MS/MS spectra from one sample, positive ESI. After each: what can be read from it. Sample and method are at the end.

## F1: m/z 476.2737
faint (≤ 10 %): 120.022	120.968 [C2H2O4P+]	176.994	239.244	314.260	353.256	433.154. moderate (10–50 %): 195.005	313.272 [C19H37O3+ (C2H7NNaO4P lost)]	415.221 [C19H37NaO6P+ (C2H7NO lost)]	434.230. intense (> 50 %): 433.232 [C19H39NaO7P+ (C2H5N lost)].
C21H44NO7P, [M+Na]+: LPE 16:0 or an isomer (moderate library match). Branching and the place of the chain on the backbone are not determined. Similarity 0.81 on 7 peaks. RT 350 s.

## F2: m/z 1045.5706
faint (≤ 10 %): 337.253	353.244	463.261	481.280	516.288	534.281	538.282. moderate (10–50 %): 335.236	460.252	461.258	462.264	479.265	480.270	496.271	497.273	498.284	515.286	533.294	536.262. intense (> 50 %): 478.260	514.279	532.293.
No confident match or formula. RT 248 s.

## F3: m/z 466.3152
moderate (10–50 %): 133.105	145.104	158.083 [C7H12NO3+]	159.117 [C12H15+]	197.134 [C15H17+]	199.150 [C15H19+]	201.163 [C15H21+]	209.133 [C16H17+]	211.151 [C16H19+]	225.167 [C17H21+]	227.177	229.163	241.198 [C18H25+]	320.250	338.253 [C16H36NO6+ (C10H8 lost)]	405.190	413.285. intense (> 50 %): 213.164 [C16H21+]	227.143 [C16H19O+]	319.244 [C24H31+ (C2H13NO6 lost)]	337.253 [C24H33O+ (C2H11NO5 lost)]	412.281.
Formula C26H43NO6, ion [M+H]+. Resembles glycocholic acid (CC(CCC(=O)NCC(=O)O)C1CCC2C3C(O)CC4CC(O)CCC4(C)C3CC(O)C12C) but not peak for peak; possibly an isomer. RT 273 s.

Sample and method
Source given for the study: animalia
MS platform: maXis
Preparation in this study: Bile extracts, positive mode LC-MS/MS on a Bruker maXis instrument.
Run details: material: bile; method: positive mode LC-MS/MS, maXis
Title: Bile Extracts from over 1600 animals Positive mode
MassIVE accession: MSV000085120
